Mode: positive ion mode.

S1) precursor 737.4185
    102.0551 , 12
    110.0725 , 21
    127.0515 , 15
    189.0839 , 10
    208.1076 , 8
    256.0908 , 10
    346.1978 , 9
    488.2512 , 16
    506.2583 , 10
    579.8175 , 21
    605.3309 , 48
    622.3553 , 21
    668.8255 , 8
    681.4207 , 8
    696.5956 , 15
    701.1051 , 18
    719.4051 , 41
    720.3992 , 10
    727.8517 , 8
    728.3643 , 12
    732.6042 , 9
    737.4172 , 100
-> C45H55F2N4O3+ fits the precursor and fragments; [M+H]+ of C45H54F2N4O3. Structure not assigned.
Annotated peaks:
- 737.4172 C45H55F2N4O3+ (precursor)
- 720.3992 C45H52F2N3O3+
- 719.4051 C45H53F2N4O2+
- 189.0839 C8H11F2N2O+
- 127.0515 C2H8FN2O3+
- 102.0551 C4H8NO2+

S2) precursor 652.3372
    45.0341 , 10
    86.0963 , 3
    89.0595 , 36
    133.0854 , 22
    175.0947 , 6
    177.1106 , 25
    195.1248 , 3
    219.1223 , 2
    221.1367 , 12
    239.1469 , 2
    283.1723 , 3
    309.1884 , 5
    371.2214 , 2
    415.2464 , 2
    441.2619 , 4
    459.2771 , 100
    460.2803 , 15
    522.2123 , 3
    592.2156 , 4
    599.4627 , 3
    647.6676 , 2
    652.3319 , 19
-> Likely formula C26H50O17 ([M+NH4]+, ion C26H54NO17+).
Possible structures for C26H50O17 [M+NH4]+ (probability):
- O=C(O)C1OC(OCCOCCOCCOCCOCCOCCOCCOCCOCCOCCO)C(O)C(O)C1O (in silico): 0.18
- none of these: 0.82
Annotated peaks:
- 652.3319 C26H54NO17+ (precursor)
- 459.2771 C20H43O11+
- 309.1884 C14H29O7+
- 221.1367 C10H21O5+
- 177.1106 C8H17O4+
- 175.0947 C8H15O4+
- 133.0854 C6H13O3+
- 89.0595 C4H9O2+
- 45.0341 C2H5O+

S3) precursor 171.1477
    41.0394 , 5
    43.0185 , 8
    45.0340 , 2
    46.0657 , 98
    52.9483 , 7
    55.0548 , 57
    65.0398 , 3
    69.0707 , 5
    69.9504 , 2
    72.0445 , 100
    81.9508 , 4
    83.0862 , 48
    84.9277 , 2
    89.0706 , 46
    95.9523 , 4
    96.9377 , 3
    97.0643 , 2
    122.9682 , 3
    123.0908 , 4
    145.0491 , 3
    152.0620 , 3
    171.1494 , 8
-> Likely formula C9H18N2O ([M+H]+, ion C9H19N2O+). Class: Organic carbonic acids and derivatives.
Possible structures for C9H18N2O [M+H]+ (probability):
- 3-Cyclohexyl-1,1-dimethylurea, CN(C)C(=O)NC1CCCCC1: 0.37
- none of these: 0.63
Annotated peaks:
- 171.1494 C9H19N2O+ (precursor)
- 123.0908 C7H11N2+
- 89.0706 C3H9N2O+
- 83.0862 C6H11+
- 72.0445 C3H6NO+
- 69.0707 C5H9+
- 55.0548 C4H7+
- 46.0657 C2H8N+
- 43.0185 C2H3O+
- 41.0394 C3H5+

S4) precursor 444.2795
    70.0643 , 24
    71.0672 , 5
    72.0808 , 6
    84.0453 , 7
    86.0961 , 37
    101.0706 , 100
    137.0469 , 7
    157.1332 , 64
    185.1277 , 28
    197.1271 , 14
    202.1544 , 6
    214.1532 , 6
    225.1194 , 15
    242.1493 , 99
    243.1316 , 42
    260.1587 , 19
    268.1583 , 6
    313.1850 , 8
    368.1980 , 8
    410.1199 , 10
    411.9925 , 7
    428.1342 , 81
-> Likely formula C20H37N5O6 ([M+H]+, ion C20H38N5O6+).
Annotated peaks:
- 313.1850 C14H25N4O4+
- 260.1587 C11H22N3O4+
- 242.1493 C11H20N3O3+
- 225.1194 C6H17N4O5+
- 214.1532 C10H20N3O2+
- 202.1544 C9H20N3O2+
- 197.1271 C10H17N2O2+
- 185.1277 C9H17N2O2+
- 157.1332 C8H17N2O+
- 101.0706 C4H9N2O+
- 86.0961 C5H12N+
- 84.0453 C4H6NO+
- 72.0808 C4H10N+
- 70.0643 C4H8N+

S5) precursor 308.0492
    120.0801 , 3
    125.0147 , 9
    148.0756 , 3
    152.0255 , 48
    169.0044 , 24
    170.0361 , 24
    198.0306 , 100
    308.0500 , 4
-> Clopidogrel carboxylic acid, C15H14ClNO2S, [M+H]+, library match (level 2). SMILES O=C(O)C(c1ccccc1Cl)N1CCc2sccc2C1. Belongs to Organic acids and derivatives / Carboxylic acids and derivatives. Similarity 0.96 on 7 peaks.
Annotated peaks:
- 308.0500 C15H15ClNO2S+ (precursor)
- 198.0306 C9H9ClNO2+
- 170.0361 C8H9ClNO+
- 169.0044 C8H6ClO2+ from *C(C(=O)O)c1ccccc1Cl
- 152.0255 C8H7ClN+
- 125.0147 C7H6Cl+ chlorobenzyl

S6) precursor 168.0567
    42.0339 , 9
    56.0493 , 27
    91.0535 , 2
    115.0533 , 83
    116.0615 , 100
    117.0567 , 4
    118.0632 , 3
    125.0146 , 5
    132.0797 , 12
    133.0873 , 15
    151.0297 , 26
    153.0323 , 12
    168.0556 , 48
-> Likely formula C9H10ClN ([M+H]+, ion C9H11ClN+). Class: Benzene and substituted derivatives.
Annotated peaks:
- 168.0556 C9H11ClN+ (precursor)
- 151.0297 C9H8Cl+
- 132.0797 C9H10N+
- 125.0146 C7H6Cl+
- 56.0493 C3H6N+
- 42.0339 C2H4N+

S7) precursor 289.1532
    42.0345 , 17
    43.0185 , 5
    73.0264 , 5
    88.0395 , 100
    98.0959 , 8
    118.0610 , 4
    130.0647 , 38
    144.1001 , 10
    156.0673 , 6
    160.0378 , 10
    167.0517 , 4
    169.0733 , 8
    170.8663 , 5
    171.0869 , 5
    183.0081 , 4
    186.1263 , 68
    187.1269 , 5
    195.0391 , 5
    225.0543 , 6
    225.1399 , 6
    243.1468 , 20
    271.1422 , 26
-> Likely formula C16H20N2O3 ([M+H]+, ion C16H21N2O3+).
Possible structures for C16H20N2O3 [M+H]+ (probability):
- CC(C)CC(NCC(=O)c1c[nH]c2ccccc12)C(=O)O (in silico): 0.17
- none of these: 0.83
Annotated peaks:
- 271.1422 C16H19N2O2+
- 243.1468 C15H19N2O+
- 225.1399 C15H17N2+
- 186.1263 C13H16N+
- 160.0378 C9H6NO2+
- 144.1001 C7H14NO2+
- 130.0647 C9H8N+
- 98.0959 C6H12N+
- 88.0395 C3H6NO2+
- 43.0185 C2H3O+
- 42.0345 C2H4N+

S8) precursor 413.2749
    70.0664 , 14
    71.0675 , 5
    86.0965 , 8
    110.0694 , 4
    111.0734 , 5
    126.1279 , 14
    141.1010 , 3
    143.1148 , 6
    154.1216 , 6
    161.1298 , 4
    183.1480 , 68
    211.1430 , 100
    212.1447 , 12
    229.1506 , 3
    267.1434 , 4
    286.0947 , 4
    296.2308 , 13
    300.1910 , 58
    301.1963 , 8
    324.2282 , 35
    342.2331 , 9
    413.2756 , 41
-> Likely formula C20H36N4O5 ([M+H]+, ion C20H37N4O5+). Class: Polypeptides.
Possible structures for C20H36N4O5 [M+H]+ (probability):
- CCC(C)C(NC(=O)C1CCCN1C(=O)C(N)CC(C)C)C(=O)NC(C)C(=O)O (in silico): 0.04
- CCC(C)C(N)C(=O)N1CCCC1C(=O)NC(C(=O)NC(C)C(=O)O)C(C)CC (in silico): 0.04
- CC(C)CC(N)C(=O)N1CCCC1C(=O)NC(CC(C)C)C(=O)NC(C)C(=O)O (in silico): 0.04
- none of these: 0.88
Annotated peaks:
- 413.2756 C20H37N4O5+ (precursor)
- 324.2282 C17H30N3O3+
- 300.1910 C14H26N3O4+
- 296.2308 C16H30N3O2+
- 211.1430 C11H19N2O2+
- 183.1480 C10H19N2O+
- 154.1216 C9H16NO+
- 126.1279 C8H16N+
- 86.0965 C5H12N+
- 70.0664 C4H8N+

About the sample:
Source: Homo sapiens
Acquired on: 6545 Q-TOF LC/MS
Study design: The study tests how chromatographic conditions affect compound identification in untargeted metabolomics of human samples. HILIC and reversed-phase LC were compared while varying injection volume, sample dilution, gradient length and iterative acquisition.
Project: Metabolomics Workbench ST001753 - GNPS Modifying Chromatography Conditions for Improved Unknown Feature Identification in Untargeted Metabolomics
